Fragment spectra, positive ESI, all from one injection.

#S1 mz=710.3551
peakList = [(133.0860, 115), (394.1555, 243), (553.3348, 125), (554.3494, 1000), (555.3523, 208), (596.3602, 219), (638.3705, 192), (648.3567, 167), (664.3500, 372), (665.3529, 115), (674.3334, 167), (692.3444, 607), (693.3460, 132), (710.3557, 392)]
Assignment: Formula C38H46F3N5O5 ([M+H]+), rings plus double bonds: 17. No structure assigned. tR 7.4 min.
Annotated peaks: m/z 638.3705 C36H47F3N5O2+ (loss of C2O3); m/z 648.3567 C36H47FN5O5+ (loss of C2F2); m/z 664.3500 C37H45F3N5O3+ (loss of CH2O2); m/z 674.3334 C38H43F3N5O3+ (loss of 2 H2O); m/z 692.3444 C38H45F3N5O4+ (loss of H2O); m/z 710.3557 precursor

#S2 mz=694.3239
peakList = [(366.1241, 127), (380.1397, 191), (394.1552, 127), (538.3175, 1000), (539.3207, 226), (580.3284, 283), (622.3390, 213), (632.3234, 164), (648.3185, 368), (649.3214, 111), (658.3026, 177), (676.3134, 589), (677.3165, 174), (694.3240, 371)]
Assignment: Precursor ion composition C37H46F2N5O4S+; no structure assigned. tR 7.3 min.
Annotated peaks: m/z 632.3234 C36H44F2N5OS+ (loss of CH2O3); m/z 648.3185 C36H44F2N5O2S+ (loss of CH2O2); m/z 658.3026 C37H42F2N5O2S+ (loss of 2 H2O); m/z 676.3134 C37H44F2N5O3S+ (loss of H2O); m/z 694.3240 precursor

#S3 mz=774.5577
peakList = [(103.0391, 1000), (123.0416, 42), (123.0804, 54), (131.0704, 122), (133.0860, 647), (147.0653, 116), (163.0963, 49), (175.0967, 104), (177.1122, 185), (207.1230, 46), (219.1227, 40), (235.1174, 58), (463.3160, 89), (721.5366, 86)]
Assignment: Likely formula C38H76O14 ([M+NH4]+, ion C38H80NO14+). Estimated probability 0.94. tR 8.1 min.
Ranked candidates for C38H76O14 [M+NH4]+: CCCCCCCCCCCCCCOCCOCCOCCOCCOCCOCCOCCOCCOCCOCCOCCOCC(=O)O: 0.23; CCCCCCCCCCOCCOCCOCCOCCOCCOCCOCCOCCOCCOCCOCCOCC(=O)OC(C)(C)C: 0.14; CCCCCCCCCCCCCCOC(=O)COCCOCCOCCOCCOCCOCCOCCOCCOCCOCCOCCO (in silico): 0.05; not listed: 0.58
Annotated peaks: m/z 103.0391 C4H7O3+; m/z 123.0804 C8H11O+; m/z 131.0704 C6H11O3+; m/z 133.0860 C6H13O3+; m/z 147.0653 C6H11O4+; m/z 163.0963 C7H15O4+; m/z 175.0967 C8H15O4+; m/z 177.1122 C8H17O4+; m/z 207.1230 C9H19O5+; m/z 219.1227 C10H19O5+; m/z 235.1174 C10H19O6+

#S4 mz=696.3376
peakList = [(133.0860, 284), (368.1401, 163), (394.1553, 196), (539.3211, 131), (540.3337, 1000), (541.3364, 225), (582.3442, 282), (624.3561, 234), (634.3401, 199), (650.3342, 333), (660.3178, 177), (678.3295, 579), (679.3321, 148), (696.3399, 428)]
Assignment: C37H45F3N5O5+ fits the precursor and fragments; [M+H]+ of C37H44F3N5O5. Structure not assigned. tR 7.7 min.
Annotated peaks: m/z 634.3401 C35H45FN5O5+ (loss of C2F2); m/z 650.3342 C36H43F3N5O3+ (loss of CH2O2); m/z 660.3178 C37H41F3N5O3+ (loss of 2 H2O); m/z 678.3295 C37H43F3N5O4+ (loss of H2O); m/z 696.3399 precursor

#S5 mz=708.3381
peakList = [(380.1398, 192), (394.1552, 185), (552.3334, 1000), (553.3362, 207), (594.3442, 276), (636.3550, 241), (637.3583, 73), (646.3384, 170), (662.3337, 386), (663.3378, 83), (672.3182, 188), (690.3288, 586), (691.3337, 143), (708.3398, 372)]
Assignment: C38H45F3N5O5+ fits the precursor and fragments; [M+H]+ of C38H44F3N5O5. Structure not assigned. tR 7.8 min.
Annotated peaks: m/z 636.3550 C36H45F3N5O2+ (loss of C2O3); m/z 662.3337 C37H43F3N5O3+ (loss of CH2O2); m/z 672.3182 C38H41F3N5O3+ (loss of 2 H2O); m/z 690.3288 C38H43F3N5O4+ (loss of H2O); m/z 708.3398 precursor

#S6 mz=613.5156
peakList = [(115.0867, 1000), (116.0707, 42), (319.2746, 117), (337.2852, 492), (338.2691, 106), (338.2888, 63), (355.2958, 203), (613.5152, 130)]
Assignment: Composition C35H69N2O6+; not identified further. Class: Carboxylic acids and derivatives. Estimated probability 0.99. tR 8.1 min.
Annotated peaks: m/z 115.0867 C5H11N2O+; m/z 116.0707 C5H10NO2+; m/z 319.2746 C20H35N2O+; m/z 337.2852 C20H37N2O2+; m/z 338.2691 C20H36NO3+; m/z 355.2958 C20H39N2O3+; m/z 613.5152 precursor

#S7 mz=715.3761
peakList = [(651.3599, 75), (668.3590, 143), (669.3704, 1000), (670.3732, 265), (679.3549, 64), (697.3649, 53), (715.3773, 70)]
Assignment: Best formula C32H49F3N8O7 as [M+H]+; not identified further. tR 7.6 min.
Annotated peaks: m/z 651.3599 C31H46F3N8O4+ (loss of CH2O2 + H2O); m/z 668.3590 C31H48F2N7O7+ (loss of CH2FN); m/z 669.3704 C31H48F3N8O5+ (loss of CH2O2); m/z 679.3549 C32H46F3N8O5+ (loss of 2 H2O); m/z 697.3649 C32H48F3N8O6+ (loss of H2O); m/z 715.3773 precursor

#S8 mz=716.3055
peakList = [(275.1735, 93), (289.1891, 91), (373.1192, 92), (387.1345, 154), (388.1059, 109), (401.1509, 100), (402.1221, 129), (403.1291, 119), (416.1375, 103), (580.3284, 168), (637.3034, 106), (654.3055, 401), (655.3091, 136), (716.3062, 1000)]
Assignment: Level 4: C33H43FN7O10+. tR 7.3 min.
Annotated peaks: m/z 402.1221 C18H17FN5O5+; m/z 416.1375 C19H19FN5O5+; m/z 580.3284 C32H43FN5O4+ (loss of CN2O6); m/z 637.3034 C32H40FN7O6+•; m/z 654.3055 C32H41FN7O7+ (loss of CH2O3); m/z 716.3062 precursor

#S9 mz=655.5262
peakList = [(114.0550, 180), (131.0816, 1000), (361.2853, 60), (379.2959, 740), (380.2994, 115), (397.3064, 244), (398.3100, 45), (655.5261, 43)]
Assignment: Likely formula C37H70N2O7 ([M+H]+, ion C37H71N2O7+). Class: Carboxylic acids and derivatives. Estimated probability 0.96. tR 8.1 min.
Annotated peaks: m/z 114.0550 C5H8NO2+; m/z 131.0816 C5H11N2O2+; m/z 379.2959 C22H39N2O3+; m/z 397.3064 C22H41N2O4+; m/z 655.5261 precursor

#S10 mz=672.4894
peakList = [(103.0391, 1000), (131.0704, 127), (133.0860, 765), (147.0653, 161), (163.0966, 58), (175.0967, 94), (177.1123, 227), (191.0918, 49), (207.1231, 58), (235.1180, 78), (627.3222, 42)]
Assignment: Likely formula C33H66O12 ([M+NH4]+, ion C33H70NO12+). Class: Carboxylic acids and derivatives. Estimated probability 0.99. tR 8.0 min.
Ranked candidates for C33H66O12 [M+NH4]+: CCCCCCCCCCCCCOCCOCCOCCOCCOCCOCCOCCOCCOCCOCC(=O)O: 0.34; CCCCCCCCCCCCCOC(=O)COCCOCCOCCOCCOCCOCCOCCOCCOCCO (in silico): 0.04; not listed: 0.62
Annotated peaks: m/z 103.0391 C4H7O3+; m/z 131.0704 C6H11O3+; m/z 133.0860 C6H13O3+; m/z 147.0653 C6H11O4+; m/z 163.0966 C7H15O4+; m/z 175.0967 C8H15O4+; m/z 177.1123 C8H17O4+; m/z 191.0918 C8H15O5+; m/z 207.1231 C9H19O5+; m/z 235.1180 C10H19O6+

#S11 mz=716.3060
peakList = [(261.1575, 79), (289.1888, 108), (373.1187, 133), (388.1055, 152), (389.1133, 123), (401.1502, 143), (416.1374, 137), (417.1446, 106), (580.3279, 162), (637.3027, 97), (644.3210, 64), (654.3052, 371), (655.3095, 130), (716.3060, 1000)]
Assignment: Unassigned. tR 7.3 min.

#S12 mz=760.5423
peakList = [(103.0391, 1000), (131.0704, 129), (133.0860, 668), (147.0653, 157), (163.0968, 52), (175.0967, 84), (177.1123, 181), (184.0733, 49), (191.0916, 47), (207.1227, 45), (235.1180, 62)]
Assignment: Likely formula C37H74O14 ([M+NH4]+, ion C37H78NO14+). Class: Carboxylic acids and derivatives. Estimated probability 0.92. tR 7.9 min.
Ranked candidates for C37H74O14 [M+NH4]+: CCCCCCCCCCCCCOCCOCCOCCOCCOCCOCCOCCOCCOCCOCCOCCOCC(=O)O: 0.18; CCCCCCCCCCCCCOC(=O)COCCOCCOCCOCCOCCOCCOCCOCCOCCOCCOCCO (in silico): 0.03; not listed: 0.79
Annotated peaks: m/z 103.0391 C4H7O3+; m/z 131.0704 C6H11O3+; m/z 133.0860 C6H13O3+; m/z 147.0653 C6H11O4+; m/z 163.0968 C7H15O4+; m/z 175.0967 C8H15O4+; m/z 177.1123 C8H17O4+; m/z 191.0916 C8H15O5+; m/z 207.1227 C9H19O5+; m/z 235.1180 C10H19O6+

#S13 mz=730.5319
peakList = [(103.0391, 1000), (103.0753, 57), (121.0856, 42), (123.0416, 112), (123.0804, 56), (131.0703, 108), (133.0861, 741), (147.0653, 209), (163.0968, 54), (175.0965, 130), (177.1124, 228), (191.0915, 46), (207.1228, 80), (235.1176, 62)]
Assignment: Likely formula C36H72O13 ([M+NH4]+, ion C36H76NO13+). Class: Carboxylic acids and derivatives. Estimated probability 0.95. tR 8.2 min.
Ranked candidates for C36H72O13 [M+NH4]+: CCCCCCCCCCCCCCOCCOCCOCCOCCOCCOCCOCCOCCOCCOCCOCC(=O)O: 0.34; CCCCCCCCCCOCCOCCOCCOCCOCCOCCOCCOCCOCCOCCOCC(=O)OC(C)(C)C: 0.16; CCCCCCCCCCCCCCOC(=O)COCCOCCOCCOCCOCCOCCOCCOCCOCCOCCO (in silico): 0.03; not listed: 0.47
Annotated peaks: m/z 103.0391 C4H7O3+; m/z 103.0753 C5H11O2+; m/z 121.0856 C5H13O3+; m/z 123.0804 C8H11O+; m/z 131.0703 C6H11O3+; m/z 133.0861 C6H13O3+; m/z 147.0653 C6H11O4+; m/z 163.0968 C7H15O4+; m/z 175.0965 C8H15O4+; m/z 177.1124 C8H17O4+; m/z 191.0915 C8H15O5+; m/z 207.1228 C9H19O5+; m/z 235.1176 C10H19O6+

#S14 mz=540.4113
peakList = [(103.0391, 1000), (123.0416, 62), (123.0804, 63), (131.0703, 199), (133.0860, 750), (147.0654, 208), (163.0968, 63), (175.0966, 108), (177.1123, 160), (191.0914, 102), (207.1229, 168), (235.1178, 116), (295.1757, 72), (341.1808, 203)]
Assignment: Likely formula C27H54O9 ([M+NH4]+, ion C27H58NO9+). Class: Carboxylic acids and derivatives. Estimated probability 0.99. tR 8.0 min.
Annotated peaks: m/z 103.0391 C4H7O3+; m/z 123.0804 C8H11O+; m/z 131.0703 C6H11O3+; m/z 133.0860 C6H13O3+; m/z 147.0654 C6H11O4+; m/z 163.0968 C7H15O4+; m/z 175.0966 C8H15O4+; m/z 177.1123 C8H17O4+; m/z 191.0914 C8H15O5+; m/z 207.1229 C9H19O5+; m/z 235.1178 C10H19O6+; m/z 295.1757 C13H27O7+; m/z 341.1808 C14H29O9+ (loss of C13H29N)

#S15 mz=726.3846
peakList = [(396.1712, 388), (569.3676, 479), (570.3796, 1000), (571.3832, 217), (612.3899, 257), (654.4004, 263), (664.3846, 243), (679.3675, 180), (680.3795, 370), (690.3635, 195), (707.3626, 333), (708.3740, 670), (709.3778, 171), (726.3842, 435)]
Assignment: Formula only (level 4): ion C42H50F2N5O4+; adduct uncertain. tR 7.7 min.
Annotated peaks: m/z 654.4004 C40H50F2N5O+ (loss of C2O3); m/z 679.3675 C41H48FN4O4+ (loss of CH2FN); m/z 680.3795 C41H48F2N5O2+ (loss of CH2O2); m/z 690.3635 C42H46F2N5O2+ (loss of 2 H2O); m/z 707.3626 C42H47F2N5O3+•; m/z 708.3740 C42H48F2N5O3+ (loss of H2O); m/z 726.3842 precursor

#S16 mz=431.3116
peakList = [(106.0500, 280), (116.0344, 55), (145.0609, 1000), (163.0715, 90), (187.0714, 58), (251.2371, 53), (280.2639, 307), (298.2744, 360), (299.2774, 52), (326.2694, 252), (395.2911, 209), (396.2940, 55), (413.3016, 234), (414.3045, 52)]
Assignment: Likely formula C22H42N2O6 ([M+H]+, ion C22H43N2O6+). Class: Carboxylic acids and derivatives. Estimated probability 0.96. tR 7.3 min.
Ranked candidates for C22H42N2O6 [M+H]+: N-3-hydroxy-13-methyl-hexadecanoyl glycyl-serine, CC(C)CCCCCCCCCCCC(O)CC(=O)NCC(=O)NC(CO)C(=O)O: 0.30; CCCCCCCCCCCCCCC(O)CC(=O)NCC(=O)NC(CO)C(=O)O (in silico): 0.03; CCCC(C)CCCCCCCCCC(O)CC(=O)NCC(=O)NC(CO)C(=O)O: 0.03; not listed: 0.64
Annotated peaks: m/z 106.0500 C3H8NO3+; m/z 116.0344 C4H6NO3+; m/z 145.0609 C5H9N2O3+; m/z 163.0715 C5H11N2O4+; m/z 187.0714 C7H11N2O4+; m/z 251.2371 C17H31O+ (loss of C5H12N2O5); m/z 280.2639 C18H34NO+ (loss of C4H9NO5); m/z 298.2744 C18H36NO2+ (loss of C4H7NO4); m/z 326.2694 C19H36NO3+ (loss of C3H7NO3); m/z 395.2911 C22H39N2O4+ (loss of 2 H2O); m/z 413.3016 C22H41N2O5+ (loss of H2O)

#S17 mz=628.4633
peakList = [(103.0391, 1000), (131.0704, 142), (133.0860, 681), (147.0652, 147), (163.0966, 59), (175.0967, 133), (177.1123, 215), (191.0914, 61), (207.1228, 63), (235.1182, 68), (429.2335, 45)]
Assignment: Likely formula C31H62O11 ([M+NH4]+, ion C31H66NO11+). Class: Carboxylic acids and derivatives. Estimated probability 0.96. tR 8.0 min.
Ranked candidates for C31H62O11 [M+NH4]+: CCCCCCCCCCCCCOCCOCCOCCOCCOCCOCCOCCOCCOCC(=O)O: 0.19; not listed: 0.81
Annotated peaks: m/z 103.0391 C4H7O3+; m/z 131.0704 C6H11O3+; m/z 133.0860 C6H13O3+; m/z 147.0652 C6H11O4+; m/z 163.0966 C7H15O4+; m/z 175.0967 C8H15O4+; m/z 177.1123 C8H17O4+; m/z 191.0914 C8H15O5+; m/z 207.1228 C9H19O5+; m/z 235.1182 C10H19O6+; m/z 429.2335 C18H37O11+ (loss of C13H29N)

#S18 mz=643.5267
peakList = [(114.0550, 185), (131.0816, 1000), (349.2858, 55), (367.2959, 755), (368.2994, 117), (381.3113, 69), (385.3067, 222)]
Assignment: Likely formula C36H70N2O7 ([M+H]+, ion C36H71N2O7+). Class: Carboxylic acids and derivatives. Estimated probability 0.88. tR 10.8 min.
Annotated peaks: m/z 114.0550 C5H8NO2+; m/z 131.0816 C5H11N2O2+; m/z 349.2858 C21H37N2O2+; m/z 367.2959 C21H39N2O3+; m/z 381.3113 C22H41N2O3+; m/z 385.3067 C21H41N2O4+

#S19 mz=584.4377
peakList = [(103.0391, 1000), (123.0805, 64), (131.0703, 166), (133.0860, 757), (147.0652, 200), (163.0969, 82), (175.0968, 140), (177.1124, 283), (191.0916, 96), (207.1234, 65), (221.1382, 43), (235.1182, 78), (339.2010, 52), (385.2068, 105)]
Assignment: Likely formula C29H58O10 ([M+NH4]+, ion C29H62NO10+). Class: Carboxylic acids and derivatives. Estimated probability 0.99. tR 8.0 min.
Ranked candidates for C29H58O10 [M+NH4]+: CCCCCCCCCCCCCOCCOCCOCCOCCOCCOCCOCCOCC(=O)O: 0.21; not listed: 0.79
Annotated peaks: m/z 103.0391 C4H7O3+; m/z 123.0805 C8H11O+; m/z 131.0703 C6H11O3+; m/z 133.0860 C6H13O3+; m/z 147.0652 C6H11O4+; m/z 163.0969 C7H15O4+; m/z 175.0968 C8H15O4+; m/z 177.1124 C8H17O4+; m/z 191.0916 C8H15O5+; m/z 207.1234 C9H19O5+; m/z 221.1382 C10H21O5+; m/z 235.1182 C10H19O6+; m/z 339.2010 C15H31O8+; m/z 385.2068 C16H33O10+ (loss of C13H29N)

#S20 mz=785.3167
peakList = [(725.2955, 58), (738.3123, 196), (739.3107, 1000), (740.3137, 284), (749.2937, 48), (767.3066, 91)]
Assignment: No annotation. tR 7.6 min.

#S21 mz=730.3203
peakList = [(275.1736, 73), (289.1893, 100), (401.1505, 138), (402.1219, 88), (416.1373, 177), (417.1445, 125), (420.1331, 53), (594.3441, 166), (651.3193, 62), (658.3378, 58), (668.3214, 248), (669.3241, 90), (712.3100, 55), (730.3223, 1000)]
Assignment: Best formula C34H44FN7O10 as [M+H]+; not identified further. tR 7.4 min.
Annotated peaks: m/z 402.1219 C18H17FN5O5+; m/z 594.3441 C33H45FN5O4+ (loss of CN2O6); m/z 651.3193 C33H42FN7O6+•; m/z 658.3378 C32H45FN7O7+ (loss of C2O3); m/z 668.3214 C33H43FN7O7+ (loss of CH2O3); m/z 712.3100 C34H43FN7O9+ (loss of H2O); m/z 730.3223 precursor

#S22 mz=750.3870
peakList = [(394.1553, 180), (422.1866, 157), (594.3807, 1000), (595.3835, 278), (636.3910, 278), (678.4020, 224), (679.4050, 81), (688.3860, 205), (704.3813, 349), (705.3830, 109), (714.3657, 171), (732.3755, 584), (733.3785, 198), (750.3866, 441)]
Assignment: Formula only (level 4): C40H51F3N7O2P, [M+H]+. tR 8.0 min.

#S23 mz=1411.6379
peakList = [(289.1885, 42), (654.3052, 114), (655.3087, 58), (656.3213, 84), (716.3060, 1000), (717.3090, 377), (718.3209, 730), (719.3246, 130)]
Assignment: Unassigned. tR 7.2 min.

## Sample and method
Sample origin: Bacillus sp. OV752
Acquired on: Q Exactive
Material: culture supernatant
Medium: R2A
Extract: methanol-water (1:1)
Method: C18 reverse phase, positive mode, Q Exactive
Strain: Bacillus sp. OV752
Dataset: Populus trees 153 microbial isolates
Tags: Populus tree, Plant-microbiome
